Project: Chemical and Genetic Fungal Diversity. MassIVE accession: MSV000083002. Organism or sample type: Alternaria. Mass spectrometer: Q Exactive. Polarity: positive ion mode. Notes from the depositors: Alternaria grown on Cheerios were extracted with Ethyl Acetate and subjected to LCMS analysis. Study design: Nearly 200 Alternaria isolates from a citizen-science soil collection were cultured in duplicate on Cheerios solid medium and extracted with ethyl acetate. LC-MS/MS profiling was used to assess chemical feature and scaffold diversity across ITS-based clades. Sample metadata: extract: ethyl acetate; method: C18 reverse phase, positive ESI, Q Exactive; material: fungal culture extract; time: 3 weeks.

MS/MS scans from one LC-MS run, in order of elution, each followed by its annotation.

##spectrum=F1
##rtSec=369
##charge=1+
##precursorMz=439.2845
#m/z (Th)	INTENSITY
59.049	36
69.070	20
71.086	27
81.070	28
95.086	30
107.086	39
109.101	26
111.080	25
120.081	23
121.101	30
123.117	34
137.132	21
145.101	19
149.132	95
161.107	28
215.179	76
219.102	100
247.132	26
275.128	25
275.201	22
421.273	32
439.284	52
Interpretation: Formula only (level 4): ion C28H39O4+; adduct uncertain.
Peak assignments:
  m/z 439.284 precursor
  m/z 421.273 C28H37O3+ (loss of H2O)
  m/z 275.201 C18H27O2+
  m/z 275.128 C16H19O4+
  m/z 247.132 C15H19O3+
  m/z 219.102 C13H15O3+
  m/z 215.179 C16H23+
  m/z 149.132 C11H17+
  m/z 145.101 C11H13+
  m/z 137.132 C10H17+
  m/z 123.117 C9H15+
  m/z 121.101 C9H13+
  m/z 111.080 C7H11O+
  m/z 109.101 C8H13+
  m/z 107.086 C8H11+
  m/z 95.086 C7H11+
  m/z 81.070 C6H9+
  m/z 71.086 C5H11+
  m/z 69.070 C5H9+
  m/z 59.049 C3H7O+

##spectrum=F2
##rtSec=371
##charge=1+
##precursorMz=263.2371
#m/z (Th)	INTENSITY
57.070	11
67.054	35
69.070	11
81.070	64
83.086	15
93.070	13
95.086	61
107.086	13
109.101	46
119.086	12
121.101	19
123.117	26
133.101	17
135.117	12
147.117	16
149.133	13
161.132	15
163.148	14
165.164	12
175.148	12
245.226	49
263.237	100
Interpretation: Ion formula C18H31O+; adduct and structure open. Estimated probability 1.00.
Peak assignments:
  m/z 263.237 precursor
  m/z 245.226 C18H29+ (loss of H2O)
  m/z 175.148 C13H19+ (loss of C5H12O)
  m/z 165.164 C12H21+ (loss of C6H10O)
  m/z 163.148 C12H19+
  m/z 161.132 C12H17+
  m/z 149.133 C11H17+
  m/z 147.117 C11H15+
  m/z 135.117 C10H15+
  m/z 133.101 C10H13+
  m/z 123.117 C9H15+
  m/z 121.101 C9H13+
  m/z 119.086 C9H11+
  m/z 109.101 C8H13+
  m/z 107.086 C8H11+
  m/z 95.086 C7H11+
  m/z 93.070 C7H9+
  m/z 83.086 C6H11+
  m/z 81.070 C6H9+
  m/z 69.070 C5H9+
  m/z 67.054 C5H7+
  m/z 57.070 C4H9+

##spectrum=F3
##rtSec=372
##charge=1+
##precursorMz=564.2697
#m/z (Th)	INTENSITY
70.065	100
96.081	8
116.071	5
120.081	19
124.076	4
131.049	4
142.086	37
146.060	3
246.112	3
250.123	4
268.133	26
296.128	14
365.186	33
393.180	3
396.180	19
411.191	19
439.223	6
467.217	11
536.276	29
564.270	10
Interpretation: C31H38N3O7+; most likely C31H37N3O7 as [M+H]+. No structure assigned. Likely class: Peptidomimetics. Estimated probability 0.99.
Structure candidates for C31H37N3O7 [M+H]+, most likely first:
  CC1NC(=O)C(C(C)C)OC(=O)C(Cc2ccccc2)NC(=O)C(Cc2ccccc2)OC(=O)C2CCCN2C1=O (in silico) (0.18)
  something else (0.82)
Peak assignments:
  m/z 564.270 precursor
  m/z 536.276 C30H38N3O6+ (loss of CO)
  m/z 467.217 C26H31N2O6+ (loss of C5H7NO)
  m/z 439.223 C25H31N2O5+
  m/z 411.191 C23H27N2O5+
  m/z 396.180 C23H26NO5+
  m/z 365.186 C22H25N2O3+
  m/z 296.128 C18H18NO3+
  m/z 268.133 C17H18NO2+
  m/z 142.086 C7H12NO2+
  m/z 124.076 C7H10NO+
  m/z 120.081 C8H10N+
  m/z 116.071 C5H10NO2+
  m/z 96.081 C6H10N+
  m/z 70.065 C4H8N+

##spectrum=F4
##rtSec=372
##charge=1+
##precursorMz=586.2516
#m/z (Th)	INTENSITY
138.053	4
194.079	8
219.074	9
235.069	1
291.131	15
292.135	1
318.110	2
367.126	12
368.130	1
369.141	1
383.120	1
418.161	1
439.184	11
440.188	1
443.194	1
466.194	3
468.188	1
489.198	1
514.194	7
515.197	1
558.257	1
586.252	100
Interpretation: C31H37N3NaO7+; most likely C31H37N3O7 as [M+Na]+. No structure assigned. Likely class: Peptidomimetics. Estimated probability 0.98.
Structure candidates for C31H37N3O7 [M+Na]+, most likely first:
  CC1NC(=O)C(C(C)C)OC(=O)C(Cc2ccccc2)NC(=O)C(Cc2ccccc2)OC(=O)C2CCCN2C1=O (in silico) (0.14)
  something else (0.86)
Peak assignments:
  m/z 586.252 precursor
  m/z 558.257 C30H37N3NaO6+ (loss of CO)
  m/z 514.194 C27H29N3NaO6+ (loss of C4H8O)
  m/z 489.198 C26H30N2NaO6+ (loss of C5H7NO)
  m/z 468.188 C26H27N3NaO4+
  m/z 466.194 C23H29N3NaO6+
  m/z 439.184 C22H28N2NaO6+
  m/z 383.120 C18H20N2NaO6+
  m/z 369.141 C18H22N2NaO5+
  m/z 367.126 C18H20N2NaO5+
  m/z 291.131 C13H20N2NaO4+
  m/z 235.069 C9H12N2NaO4+
  m/z 219.074 C9H12N2NaO3+
  m/z 194.079 C8H13NNaO3+
  m/z 138.053 C5H9NNaO2+

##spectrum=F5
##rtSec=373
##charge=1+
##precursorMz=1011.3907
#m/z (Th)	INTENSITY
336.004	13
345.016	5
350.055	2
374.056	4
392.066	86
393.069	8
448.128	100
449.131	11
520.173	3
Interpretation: Unassigned.

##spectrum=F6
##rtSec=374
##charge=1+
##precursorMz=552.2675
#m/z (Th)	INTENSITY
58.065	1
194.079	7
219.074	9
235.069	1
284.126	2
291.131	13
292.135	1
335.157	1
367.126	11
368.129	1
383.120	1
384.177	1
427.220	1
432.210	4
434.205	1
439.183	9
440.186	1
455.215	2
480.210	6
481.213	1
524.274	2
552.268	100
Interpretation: C28H39N3NaO7+; most likely C28H39N3O7 as [M+Na]+. No structure assigned. Likely class: Peptidomimetics. Estimated probability 0.99.
Peak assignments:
  m/z 552.268 precursor
  m/z 524.274 C27H39N3NaO6+ (loss of CO)
  m/z 480.210 C24H31N3NaO6+ (loss of C4H8O)
  m/z 455.215 C23H32N2NaO6+ (loss of C5H7NO)
  m/z 439.183 C22H28N2NaO6+
  m/z 434.205 C23H29N3NaO4+
  m/z 432.210 C20H31N3NaO6+
  m/z 427.220 C22H32N2NaO5+
  m/z 383.120 C18H20N2NaO6+
  m/z 367.126 C18H20N2NaO5+
  m/z 335.157 C15H24N2NaO5+
  m/z 291.131 C13H20N2NaO4+
  m/z 284.126 C15H19NNaO3+
  m/z 235.069 C9H12N2NaO4+
  m/z 219.074 C9H12N2NaO3+
  m/z 194.079 C8H13NNaO3+
  m/z 58.065 C3H8N+

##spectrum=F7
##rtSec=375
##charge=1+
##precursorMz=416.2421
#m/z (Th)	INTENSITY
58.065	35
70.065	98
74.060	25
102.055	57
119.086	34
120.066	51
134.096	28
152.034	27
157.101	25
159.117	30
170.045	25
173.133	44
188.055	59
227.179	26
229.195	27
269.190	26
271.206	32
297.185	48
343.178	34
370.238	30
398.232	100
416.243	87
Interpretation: C24H34NO5+; most likely C24H33NO5 as [M+H]+. No structure assigned. Estimated probability 0.78.
Peak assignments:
  m/z 416.243 precursor
  m/z 398.232 C24H32NO4+ (loss of H2O)
  m/z 370.238 C23H32NO3+ (loss of CH2O2)
  m/z 343.178 C20H25NO4+•
  m/z 297.185 C20H25O2+
  m/z 271.206 C19H27O+
  m/z 269.190 C19H25O+
  m/z 229.195 C17H25+
  m/z 227.179 C17H23+
  m/z 188.055 C7H10NO5+
  m/z 173.133 C13H17+
  m/z 170.045 C7H8NO4+
  m/z 159.117 C12H15+
  m/z 157.101 C12H13+
  m/z 152.034 C7H6NO3+
  m/z 134.096 C9H12N+
  m/z 120.066 C4H10NO3+
  m/z 119.086 C9H11+
  m/z 102.055 C4H8NO2+
  m/z 74.060 C3H8NO+
  m/z 70.065 C4H8N+
  m/z 58.065 C3H8N+

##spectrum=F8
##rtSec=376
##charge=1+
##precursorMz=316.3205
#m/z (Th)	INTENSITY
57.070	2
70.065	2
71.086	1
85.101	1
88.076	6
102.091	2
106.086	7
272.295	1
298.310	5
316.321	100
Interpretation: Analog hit: Lauryldiethanolamine | CCCCCCCCCCCCN(CCO)CCO | [M+H]+ | delta +42.0470 | +C3H6. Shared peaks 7, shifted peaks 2. So [M+H]+ of C19H41NO2. Probably C3H6 more (longer chain); the site is not known. The formula is firmer than the structure.
Peak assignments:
  m/z 316.321 precursor
  m/z 298.310 C19H40NO+ (loss of H2O)
  m/z 272.295 C17H38NO+ (loss of C2H4O)
  m/z 106.086 C4H12NO2+
  m/z 102.091 C5H12NO+
  m/z 88.076 C4H10NO+
  m/z 85.101 C6H13+
  m/z 71.086 C5H11+
  m/z 70.065 C4H8N+
  m/z 57.070 C4H9+

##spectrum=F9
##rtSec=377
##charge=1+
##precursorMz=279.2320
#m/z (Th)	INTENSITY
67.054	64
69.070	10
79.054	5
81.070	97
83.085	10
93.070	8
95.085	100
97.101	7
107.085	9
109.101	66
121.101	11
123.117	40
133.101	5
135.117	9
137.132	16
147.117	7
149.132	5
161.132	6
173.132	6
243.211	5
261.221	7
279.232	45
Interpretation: Ion formula C18H31O2+; adduct and structure open. Likely class: Fatty Acyls. Estimated probability 1.00.
Peak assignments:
  m/z 279.232 precursor
  m/z 261.221 C18H29O+ (loss of H2O)
  m/z 243.211 C18H27+ (loss of 2 H2O)
  m/z 161.132 C12H17+
  m/z 149.132 C11H17+
  m/z 147.117 C11H15+
  m/z 137.132 C10H17+
  m/z 135.117 C10H15+
  m/z 133.101 C10H13+
  m/z 123.117 C9H15+
  m/z 121.101 C9H13+
  m/z 109.101 C8H13+
  m/z 107.085 C8H11+
  m/z 97.101 C7H13+
  m/z 95.085 C7H11+
  m/z 93.070 C7H9+
  m/z 83.085 C6H11+
  m/z 81.070 C6H9+
  m/z 79.054 C6H7+
  m/z 69.070 C5H9+
  m/z 67.054 C5H7+

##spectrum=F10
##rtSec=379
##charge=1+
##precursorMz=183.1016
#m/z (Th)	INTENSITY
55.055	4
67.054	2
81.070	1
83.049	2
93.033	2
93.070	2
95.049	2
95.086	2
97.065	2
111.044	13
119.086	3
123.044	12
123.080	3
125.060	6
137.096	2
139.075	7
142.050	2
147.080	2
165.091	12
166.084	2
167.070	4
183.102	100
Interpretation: C10H15O3+; most likely C10H14O3 as [M+H]+. No structure assigned. Estimated probability 0.86.
Peak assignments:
  m/z 183.102 precursor
  m/z 167.070 C9H11O3+ (loss of CH4)
  m/z 165.091 C10H13O2+ (loss of H2O)
  m/z 147.080 C10H11O+ (loss of 2 H2O)
  m/z 139.075 C8H11O2+ (loss of C2H4O)
  m/z 137.096 C9H13O+ (loss of CH2O2)
  m/z 125.060 C7H9O2+ (loss of C3H6O)
  m/z 123.080 C8H11O+ (loss of C2H4O2)
  m/z 123.044 C7H7O2+ (loss of C3H8O)
  m/z 119.086 C9H11+ (loss of CH2O2 + H2O)
  m/z 111.044 C6H7O2+ (loss of C4H8O)
  m/z 97.065 C6H9O+ (loss of C4H6O2)
  m/z 95.086 C7H11+ (loss of C3H4O3)
  m/z 95.049 C6H7O+ (loss of C4H8O2)
  m/z 93.070 C7H9+ (loss of C3H6O3)
  m/z 93.033 C6H5O+ (loss of C4H10O2)
  m/z 83.049 C5H7O+
  m/z 81.070 C6H9+
  m/z 67.054 C5H7+
  m/z 55.055 C4H7+

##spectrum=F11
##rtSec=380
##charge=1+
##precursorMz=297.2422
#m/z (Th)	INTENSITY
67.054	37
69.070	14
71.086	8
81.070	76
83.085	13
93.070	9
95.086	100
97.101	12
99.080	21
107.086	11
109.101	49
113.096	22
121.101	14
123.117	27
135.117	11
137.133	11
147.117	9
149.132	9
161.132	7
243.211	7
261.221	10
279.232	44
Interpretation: Ion formula C18H33O3+; adduct and structure open. Estimated probability 1.00.
Peak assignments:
  m/z 279.232 C18H31O2+ (loss of H2O)
  m/z 261.221 C18H29O+ (loss of 2 H2O)
  m/z 243.211 C18H27+ (loss of 3 H2O)
  m/z 161.132 C12H17+
  m/z 149.132 C11H17+
  m/z 147.117 C11H15+
  m/z 137.133 C10H17+
  m/z 135.117 C10H15+
  m/z 123.117 C9H15+
  m/z 121.101 C9H13+
  m/z 113.096 C7H13O+
  m/z 109.101 C8H13+
  m/z 107.086 C8H11+
  m/z 99.080 C6H11O+
  m/z 97.101 C7H13+
  m/z 95.086 C7H11+
  m/z 93.070 C7H9+
  m/z 83.085 C6H11+
  m/z 81.070 C6H9+
  m/z 71.086 C5H11+
  m/z 69.070 C5H9+
  m/z 67.054 C5H7+

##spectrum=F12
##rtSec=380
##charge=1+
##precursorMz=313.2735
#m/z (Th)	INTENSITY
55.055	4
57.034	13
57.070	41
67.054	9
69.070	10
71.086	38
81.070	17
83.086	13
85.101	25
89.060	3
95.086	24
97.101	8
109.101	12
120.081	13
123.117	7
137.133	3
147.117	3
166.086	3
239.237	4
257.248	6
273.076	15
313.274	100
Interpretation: No confident match or formula.

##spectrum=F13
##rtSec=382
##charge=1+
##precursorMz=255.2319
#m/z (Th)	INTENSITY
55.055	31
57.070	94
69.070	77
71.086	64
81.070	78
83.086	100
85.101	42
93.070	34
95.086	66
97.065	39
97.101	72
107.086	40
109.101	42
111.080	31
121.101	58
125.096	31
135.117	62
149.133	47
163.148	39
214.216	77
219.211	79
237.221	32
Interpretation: Ion formula C16H31O2+; adduct and structure open. Likely class: Fatty Acyls. Estimated probability 1.00.
Peak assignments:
  m/z 237.221 C16H29O+ (loss of H2O)
  m/z 219.211 C16H27+ (loss of 2 H2O)
  m/z 135.117 C10H15+
  m/z 125.096 C8H13O+
  m/z 121.101 C9H13+
  m/z 111.080 C7H11O+
  m/z 109.101 C8H13+
  m/z 107.086 C8H11+
  m/z 97.101 C7H13+
  m/z 97.065 C6H9O+
  m/z 95.086 C7H11+
  m/z 93.070 C7H9+
  m/z 85.101 C6H13+
  m/z 83.086 C6H11+
  m/z 81.070 C6H9+
  m/z 71.086 C5H11+
  m/z 69.070 C5H9+
  m/z 57.070 C4H9+
  m/z 55.055 C4H7+

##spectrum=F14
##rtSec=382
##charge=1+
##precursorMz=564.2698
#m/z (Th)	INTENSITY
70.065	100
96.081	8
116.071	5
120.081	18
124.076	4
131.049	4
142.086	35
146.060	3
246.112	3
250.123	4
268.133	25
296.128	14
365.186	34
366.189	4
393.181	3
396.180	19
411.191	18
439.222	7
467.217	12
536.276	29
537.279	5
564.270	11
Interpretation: C31H38N3O7+; most likely C31H37N3O7 as [M+H]+. No structure assigned. Likely class: Peptidomimetics. Estimated probability 0.99.
Structure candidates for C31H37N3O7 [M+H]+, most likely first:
  CC1NC(=O)C(C(C)C)OC(=O)C(Cc2ccccc2)NC(=O)C(Cc2ccccc2)OC(=O)C2CCCN2C1=O (in silico) (0.18)
  something else (0.82)
Peak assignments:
  m/z 564.270 precursor
  m/z 536.276 C30H38N3O6+ (loss of CO)
  m/z 467.217 C26H31N2O6+ (loss of C5H7NO)
  m/z 439.222 C25H31N2O5+
  m/z 411.191 C23H27N2O5+
  m/z 396.180 C23H26NO5+
  m/z 365.186 C22H25N2O3+
  m/z 296.128 C18H18NO3+
  m/z 268.133 C17H18NO2+
  m/z 142.086 C7H12NO2+
  m/z 124.076 C7H10NO+
  m/z 120.081 C8H10N+
  m/z 116.071 C5H10NO2+
  m/z 96.081 C6H10N+
  m/z 70.065 C4H8N+

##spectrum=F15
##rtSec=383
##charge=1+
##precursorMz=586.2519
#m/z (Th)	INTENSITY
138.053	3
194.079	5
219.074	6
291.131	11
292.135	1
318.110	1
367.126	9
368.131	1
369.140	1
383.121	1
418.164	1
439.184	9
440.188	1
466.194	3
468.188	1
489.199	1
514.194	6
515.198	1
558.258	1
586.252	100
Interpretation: C31H37N3NaO7+; most likely C31H37N3O7 as [M+Na]+. No structure assigned. Likely class: Peptidomimetics. Estimated probability 0.98.
Structure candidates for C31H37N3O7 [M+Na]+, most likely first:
  CC1NC(=O)C(C(C)C)OC(=O)C(Cc2ccccc2)NC(=O)C(Cc2ccccc2)OC(=O)C2CCCN2C1=O (in silico) (0.14)
  something else (0.86)
Peak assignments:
  m/z 586.252 precursor
  m/z 558.258 C30H37N3NaO6+ (loss of CO)
  m/z 514.194 C27H29N3NaO6+ (loss of C4H8O)
  m/z 489.199 C26H30N2NaO6+ (loss of C5H7NO)
  m/z 466.194 C23H29N3NaO6+
  m/z 439.184 C22H28N2NaO6+
  m/z 418.164 C25H24NO5+
  m/z 383.121 C18H20N2NaO6+
  m/z 367.126 C18H20N2NaO5+
  m/z 318.110 C18H17NNaO3+
  m/z 291.131 C13H20N2NaO4+
  m/z 219.074 C9H12N2NaO3+
  m/z 194.079 C8H13NNaO3+
  m/z 138.053 C5H9NNaO2+

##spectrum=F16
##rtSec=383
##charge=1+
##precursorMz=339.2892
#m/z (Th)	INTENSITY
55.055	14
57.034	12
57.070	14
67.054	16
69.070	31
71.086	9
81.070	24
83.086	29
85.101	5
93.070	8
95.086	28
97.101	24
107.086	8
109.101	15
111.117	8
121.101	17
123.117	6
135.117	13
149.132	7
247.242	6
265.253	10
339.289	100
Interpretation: Ion formula C21H39O3+; adduct and structure open. Likely class: Glycerolipids. Estimated probability 1.00.
Peak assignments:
  m/z 339.289 precursor
  m/z 265.253 C18H33O+ (loss of C3H6O2)
  m/z 247.242 C18H31+ (loss of C3H8O3)
  m/z 149.132 C11H17+
  m/z 135.117 C10H15+
  m/z 123.117 C9H15+
  m/z 121.101 C9H13+
  m/z 111.117 C8H15+
  m/z 109.101 C8H13+
  m/z 107.086 C8H11+
  m/z 97.101 C7H13+
  m/z 95.086 C7H11+
  m/z 93.070 C7H9+
  m/z 85.101 C6H13+
  m/z 83.086 C6H11+
  m/z 81.070 C6H9+
  m/z 71.086 C5H11+
  m/z 69.070 C5H9+
  m/z 67.054 C5H7+
  m/z 57.070 C4H9+
  m/z 57.034 C3H5O+
  m/z 55.055 C4H7+

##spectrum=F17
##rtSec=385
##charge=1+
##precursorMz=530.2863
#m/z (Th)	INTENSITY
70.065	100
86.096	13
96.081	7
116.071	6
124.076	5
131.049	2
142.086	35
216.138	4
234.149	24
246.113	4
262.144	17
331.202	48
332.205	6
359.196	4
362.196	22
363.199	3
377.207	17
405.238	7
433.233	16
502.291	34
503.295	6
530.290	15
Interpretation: C28H40N3O7+; most likely C28H39N3O7 as [M+H]+. No structure assigned. Likely class: Peptidomimetics. Estimated probability 1.00.
Peak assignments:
  m/z 530.290 precursor
  m/z 502.291 C27H40N3O6+ (loss of CO)
  m/z 433.233 C23H33N2O6+ (loss of C5H7NO)
  m/z 405.238 C22H33N2O5+
  m/z 377.207 C20H29N2O5+
  m/z 362.196 C20H28NO5+
  m/z 359.196 C20H27N2O4+
  m/z 331.202 C19H27N2O3+
  m/z 262.144 C15H20NO3+
  m/z 234.149 C14H20NO2+
  m/z 216.138 C14H18NO+
  m/z 142.086 C7H12NO2+
  m/z 124.076 C7H10NO+
  m/z 116.071 C5H10NO2+
  m/z 96.081 C6H10N+
  m/z 86.096 C5H12N+
  m/z 70.065 C4H8N+

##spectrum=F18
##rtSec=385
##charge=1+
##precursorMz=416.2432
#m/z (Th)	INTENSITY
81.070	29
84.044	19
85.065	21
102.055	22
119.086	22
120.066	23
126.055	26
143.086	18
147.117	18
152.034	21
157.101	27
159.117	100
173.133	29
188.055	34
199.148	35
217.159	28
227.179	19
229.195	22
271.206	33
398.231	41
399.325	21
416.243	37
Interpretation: C24H34NO5+; most likely C24H33NO5 as [M+H]+. No structure assigned. Estimated probability 0.95.
Peak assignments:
  m/z 416.243 precursor
  m/z 271.206 C19H27O+
  m/z 229.195 C17H25+
  m/z 227.179 C17H23+
  m/z 217.159 C15H21O+
  m/z 199.148 C15H19+
  m/z 188.055 C7H10NO5+
  m/z 173.133 C13H17+
  m/z 159.117 C12H15+
  m/z 157.101 C12H13+
  m/z 152.034 C7H6NO3+
  m/z 147.117 C11H15+
  m/z 143.086 C11H11+
  m/z 126.055 C6H8NO2+
  m/z 120.066 C4H10NO3+
  m/z 119.086 C9H11+
  m/z 102.055 C4H8NO2+
  m/z 85.065 C5H9O+
  m/z 84.044 C4H6NO+
  m/z 81.070 C6H9+

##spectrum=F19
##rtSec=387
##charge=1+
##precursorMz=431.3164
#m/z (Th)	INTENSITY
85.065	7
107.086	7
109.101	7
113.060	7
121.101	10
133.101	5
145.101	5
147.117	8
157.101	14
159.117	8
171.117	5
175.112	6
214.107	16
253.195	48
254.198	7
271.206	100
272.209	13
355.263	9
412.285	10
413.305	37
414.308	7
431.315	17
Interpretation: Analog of diosgenin (CC1CCC2(OC1)OC1CC3C4CC=C5CC(O)CCC5(C)C4CCC3(C)C1C2C); mass difference +15.9949, +O. (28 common, 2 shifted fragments) Likely C27H42O4, observed as [M+H]+. The link is tentative.
Peak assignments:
  m/z 431.315 precursor
  m/z 271.206 C19H27O+
  m/z 253.195 C19H25+
  m/z 175.112 C12H15O+
  m/z 171.117 C13H15+
  m/z 159.117 C12H15+
  m/z 157.101 C12H13+
  m/z 147.117 C11H15+
  m/z 145.101 C11H13+
  m/z 133.101 C10H13+
  m/z 121.101 C9H13+
  m/z 109.101 C8H13+
  m/z 107.086 C8H11+

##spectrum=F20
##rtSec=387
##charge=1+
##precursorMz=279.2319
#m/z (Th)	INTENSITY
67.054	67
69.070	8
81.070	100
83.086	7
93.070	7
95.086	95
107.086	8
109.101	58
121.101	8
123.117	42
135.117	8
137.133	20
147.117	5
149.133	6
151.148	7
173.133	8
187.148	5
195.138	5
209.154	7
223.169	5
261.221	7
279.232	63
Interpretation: Ion formula C18H31O2+; adduct and structure open. Likely class: Fatty Acyls. Estimated probability 1.00.
Peak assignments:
  m/z 279.232 precursor
  m/z 261.221 C18H29O+ (loss of H2O)
  m/z 223.169 C14H23O2+ (loss of C4H8)
  m/z 209.154 C13H21O2+ (loss of C5H10)
  m/z 195.138 C12H19O2+ (loss of C6H12)
  m/z 151.148 C11H19+
  m/z 149.133 C11H17+
  m/z 147.117 C11H15+
  m/z 137.133 C10H17+
  m/z 135.117 C10H15+
  m/z 123.117 C9H15+
  m/z 121.101 C9H13+
  m/z 109.101 C8H13+
  m/z 107.086 C8H11+
  m/z 95.086 C7H11+
  m/z 93.070 C7H9+
  m/z 83.086 C6H11+
  m/z 81.070 C6H9+
  m/z 69.070 C5H9+
  m/z 67.054 C5H7+

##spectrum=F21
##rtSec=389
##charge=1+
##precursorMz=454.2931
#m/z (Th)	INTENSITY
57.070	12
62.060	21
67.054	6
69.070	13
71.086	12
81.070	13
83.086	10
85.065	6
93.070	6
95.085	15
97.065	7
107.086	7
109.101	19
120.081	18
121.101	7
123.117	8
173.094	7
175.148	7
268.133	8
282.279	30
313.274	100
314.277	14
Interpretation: Level 3: LPE 16:0 | C21H44NO7P | [M+H]+.
Peak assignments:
  m/z 313.274 C19H37O3+
  m/z 282.279 C18H36NO+
  m/z 175.148 C13H19+
  m/z 123.117 C9H15+
  m/z 121.101 C9H13+
  m/z 120.081 C8H10N+
  m/z 109.101 C8H13+
  m/z 107.086 C8H11+
  m/z 97.065 C6H9O+
  m/z 95.085 C7H11+
  m/z 93.070 C7H9+
  m/z 85.065 C5H9O+
  m/z 83.086 C6H11+
  m/z 81.070 C6H9+
  m/z 71.086 C5H11+
  m/z 69.070 C5H9+
  m/z 67.054 C5H7+
  m/z 62.060 C2H8NO+
  m/z 57.070 C4H9+

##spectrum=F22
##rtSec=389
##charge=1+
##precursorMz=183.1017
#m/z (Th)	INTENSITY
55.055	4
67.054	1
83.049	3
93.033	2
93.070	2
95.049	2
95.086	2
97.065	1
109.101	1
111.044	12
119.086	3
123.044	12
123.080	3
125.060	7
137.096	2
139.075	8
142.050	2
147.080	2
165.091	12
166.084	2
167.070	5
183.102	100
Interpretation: Ion formula C10H15O3+; adduct and structure open. Estimated probability 1.00.
Peak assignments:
  m/z 183.102 precursor
  m/z 167.070 C9H11O3+ (loss of CH4)
  m/z 165.091 C10H13O2+ (loss of H2O)
  m/z 147.080 C10H11O+ (loss of 2 H2O)
  m/z 139.075 C8H11O2+ (loss of C2H4O)
  m/z 137.096 C9H13O+ (loss of CH2O2)
  m/z 125.060 C7H9O2+ (loss of C3H6O)
  m/z 123.080 C8H11O+ (loss of C2H4O2)
  m/z 123.044 C7H7O2+ (loss of C3H8O)
  m/z 119.086 C9H11+ (loss of CH2O2 + H2O)
  m/z 111.044 C6H7O2+ (loss of C4H8O)
  m/z 109.101 C8H13+ (loss of C2H2O3)
  m/z 97.065 C6H9O+ (loss of C4H6O2)
  m/z 95.086 C7H11+ (loss of C3H4O3)
  m/z 95.049 C6H7O+ (loss of C4H8O2)
  m/z 93.070 C7H9+ (loss of C3H6O3)
  m/z 93.033 C6H5O+ (loss of C4H10O2)
  m/z 83.049 C5H7O+
  m/z 67.054 C5H7+
  m/z 55.055 C4H7+

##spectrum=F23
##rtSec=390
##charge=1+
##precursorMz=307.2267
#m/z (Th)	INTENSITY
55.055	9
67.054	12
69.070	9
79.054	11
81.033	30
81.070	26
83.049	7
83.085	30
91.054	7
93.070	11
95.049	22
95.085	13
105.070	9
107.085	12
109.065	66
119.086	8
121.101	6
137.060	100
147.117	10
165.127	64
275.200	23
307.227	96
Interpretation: Ion formula C19H31O3+; adduct and structure open. Estimated probability 1.00.
Peak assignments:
  m/z 307.227 precursor
  m/z 275.200 C18H27O2+ (loss of CH4O)
  m/z 165.127 C11H17O+
  m/z 147.117 C11H15+
  m/z 137.060 C8H9O2+
  m/z 121.101 C9H13+
  m/z 119.086 C9H11+
  m/z 109.065 C7H9O+
  m/z 107.085 C8H11+
  m/z 105.070 C8H9+
  m/z 95.085 C7H11+
  m/z 95.049 C6H7O+
  m/z 93.070 C7H9+
  m/z 91.054 C7H7+
  m/z 83.085 C6H11+
  m/z 83.049 C5H7O+
  m/z 81.070 C6H9+
  m/z 81.033 C5H5O+
  m/z 79.054 C6H7+
  m/z 69.070 C5H9+
  m/z 67.054 C5H7+
  m/z 55.055 C4H7+

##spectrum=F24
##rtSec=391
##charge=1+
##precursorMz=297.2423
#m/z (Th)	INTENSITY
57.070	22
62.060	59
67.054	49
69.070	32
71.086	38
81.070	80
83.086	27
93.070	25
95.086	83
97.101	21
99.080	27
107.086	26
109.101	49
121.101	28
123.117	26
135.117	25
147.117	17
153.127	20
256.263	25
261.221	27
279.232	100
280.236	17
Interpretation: Ion formula C18H33O3+; adduct and structure open. Estimated probability 1.00.
Peak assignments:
  m/z 279.232 C18H31O2+ (loss of H2O)
  m/z 261.221 C18H29O+ (loss of 2 H2O)
  m/z 153.127 C10H17O+
  m/z 147.117 C11H15+
  m/z 135.117 C10H15+
  m/z 123.117 C9H15+
  m/z 121.101 C9H13+
  m/z 109.101 C8H13+
  m/z 107.086 C8H11+
  m/z 99.080 C6H11O+
  m/z 97.101 C7H13+
  m/z 95.086 C7H11+
  m/z 93.070 C7H9+
  m/z 83.086 C6H11+
  m/z 81.070 C6H9+
  m/z 71.086 C5H11+
  m/z 69.070 C5H9+
  m/z 67.054 C5H7+
  m/z 57.070 C4H9+

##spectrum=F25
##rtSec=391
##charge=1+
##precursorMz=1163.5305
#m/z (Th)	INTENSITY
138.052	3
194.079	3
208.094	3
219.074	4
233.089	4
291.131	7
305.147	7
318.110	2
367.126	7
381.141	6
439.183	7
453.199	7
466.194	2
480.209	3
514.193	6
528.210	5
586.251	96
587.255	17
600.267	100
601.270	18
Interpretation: Unknown.
